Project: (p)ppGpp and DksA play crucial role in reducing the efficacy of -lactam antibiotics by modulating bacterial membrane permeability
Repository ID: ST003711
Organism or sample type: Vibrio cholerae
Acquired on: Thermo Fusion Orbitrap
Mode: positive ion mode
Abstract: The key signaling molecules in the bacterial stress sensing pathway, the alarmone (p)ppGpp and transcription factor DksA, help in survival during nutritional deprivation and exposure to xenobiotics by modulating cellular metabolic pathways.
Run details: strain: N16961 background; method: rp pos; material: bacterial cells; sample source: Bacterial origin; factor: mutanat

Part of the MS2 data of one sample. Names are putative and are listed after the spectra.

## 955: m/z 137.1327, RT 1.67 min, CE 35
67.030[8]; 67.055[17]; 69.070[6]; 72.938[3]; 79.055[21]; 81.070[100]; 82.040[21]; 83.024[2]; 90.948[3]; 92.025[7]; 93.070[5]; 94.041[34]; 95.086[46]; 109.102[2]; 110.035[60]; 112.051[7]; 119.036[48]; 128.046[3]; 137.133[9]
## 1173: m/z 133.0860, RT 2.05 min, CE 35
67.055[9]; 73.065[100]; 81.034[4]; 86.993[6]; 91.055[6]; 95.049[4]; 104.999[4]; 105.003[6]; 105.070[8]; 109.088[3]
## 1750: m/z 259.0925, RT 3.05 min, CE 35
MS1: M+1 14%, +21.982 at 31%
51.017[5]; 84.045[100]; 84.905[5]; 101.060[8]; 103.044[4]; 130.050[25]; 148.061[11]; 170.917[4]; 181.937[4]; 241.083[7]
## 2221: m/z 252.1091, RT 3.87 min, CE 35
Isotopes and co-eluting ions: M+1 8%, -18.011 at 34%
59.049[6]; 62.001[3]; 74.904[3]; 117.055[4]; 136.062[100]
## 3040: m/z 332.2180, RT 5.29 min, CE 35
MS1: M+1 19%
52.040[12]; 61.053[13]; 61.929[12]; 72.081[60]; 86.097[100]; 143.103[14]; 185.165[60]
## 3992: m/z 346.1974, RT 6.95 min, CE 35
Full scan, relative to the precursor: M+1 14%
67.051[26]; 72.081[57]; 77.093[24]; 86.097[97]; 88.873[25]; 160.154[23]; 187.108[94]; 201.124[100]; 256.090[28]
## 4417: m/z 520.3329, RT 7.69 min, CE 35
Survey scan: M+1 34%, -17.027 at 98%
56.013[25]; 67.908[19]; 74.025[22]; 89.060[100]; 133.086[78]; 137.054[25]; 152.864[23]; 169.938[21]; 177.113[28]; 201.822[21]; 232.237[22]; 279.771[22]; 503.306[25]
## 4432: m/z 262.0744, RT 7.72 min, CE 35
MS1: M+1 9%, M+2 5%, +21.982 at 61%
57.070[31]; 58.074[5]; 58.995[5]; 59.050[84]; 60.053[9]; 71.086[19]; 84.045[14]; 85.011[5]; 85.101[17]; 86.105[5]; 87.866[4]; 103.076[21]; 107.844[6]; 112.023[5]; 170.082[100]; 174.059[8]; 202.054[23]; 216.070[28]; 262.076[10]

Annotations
955 (137.1327): The ion is C10H17+.
Peak formulas, by exact mass: 137.133: C10H17+ precursor; 95.086: C7H11+ (loss of C3H6); 93.070: C7H9+ (loss of C3H8); 81.070: C6H9+ (loss of C4H8); 79.055: C6H7+ (loss of C4H10); 69.070: C5H9+ (loss of C5H8); 67.055: C5H7+ (loss of C5H10)
1173 (133.0860): Likely formula C6H12O3 ([M+H]+, ion C6H13O3+).
Peak formulas, by exact mass: 73.065: C4H9O+ (loss of C2H4O2); 67.055: C5H7+ (loss of CH6O3)
Structure candidates for C6H12O3 [M+H]+, most likely first: Propylene glycol methyl ether acetate, COCC(C)OC(C)=O (6%); 1-Acetoxy-1-ethoxyethane, CCOC(C)OC(C)=O (6%); something else (88%)
1750 (259.0925): The ion is C10H15N2O6+. Class: Carboxylic acids and derivatives. (p = 1.00).
Peak formulas, by exact mass: 241.083: C10H13N2O5+ (loss of H2O); 148.061: C5H10NO4+; 130.050: C5H8NO3+; 101.060: C5H9O2+; 84.045: C4H6NO+
Structure candidates, most likely first: .gamma.-Glutamyl-L-glutamic Acid, NC(CCC(=O)NC(CCC(=O)O)C(=O)O)C(=O)O as [M+H-H2O]+ (16%); PyroGlu-Glu, O=C(O)CCC(NC(=O)C1CCC(=O)N1)C(=O)O as [M+H]+ (10%); something else (74%)
2221 (252.1091): Likely formula C10H13N5O3 ([M+H]+, ion C10H14N5O3+).
Peak formulas, by exact mass: 136.062: C5H6N5+; 117.055: C5H9O3+; 59.049: C3H7O+
Structure candidates for C10H13N5O3 [M+H]+, most likely first: Deoxyadenosine, Nc1ncnc2c1ncn2C1CC(O)C(CO)O1 (25%); something else (75%)
3040 (332.2180): Likely formula C15H29N3O5 ([M+H]+, ion C15H30N3O5+). (p = 0.96).
Peak formulas, by exact mass: 185.165: C10H21N2O+; 86.097: C5H12N+; 72.081: C4H10N+
3992 (346.1974): Likely formula C15H27N3O6 ([M+H]+, ion C15H28N3O6+). (p = 0.97).
Peak formulas, by exact mass: 201.124: C9H17N2O3+; 187.108: C8H15N2O3+; 86.097: C5H12N+; 72.081: C4H10N+
Structure candidates for C15H27N3O6 [M+H]+, most likely first: Leu-Asp-Val, CC(C)CC(N)C(=O)NC(CC(=O)O)C(=O)NC(C(=O)O)C(C)C (6%); Asp-Leu-Val, CC(C)CC(NC(=O)C(N)CC(=O)O)C(=O)NC(C(=O)O)C(C)C (4%); something else (90%)
4417 (520.3329): The ion is C22H50NO12+.
Peak formulas, by exact mass: 177.113: C8H17O4+; 133.086: C6H13O3+; 89.060: C4H9O2+
4432 (262.0744): The ion is C10H16NO5S+. Class: Carboxylic acids and derivatives.
Peak formulas, by exact mass: 262.076: C10H16NO5S+ precursor; 216.070: C9H14NO3S+ (loss of CH2O2); 202.054: C8H12NO3S+ (loss of C2H4O2); 174.059: C7H12NO2S+ (loss of C3H4O3); 170.082: C8H12NO3+ (loss of C2H4O2S); 112.023: C5H6NS+; 103.076: C5H11O2+; 85.101: C6H13+; 85.011: C4H5S+; 84.045: C4H6NO+; 71.086: C5H11+; 59.050: C3H7O+; 58.995: C2H3S+; 57.070: C4H9+
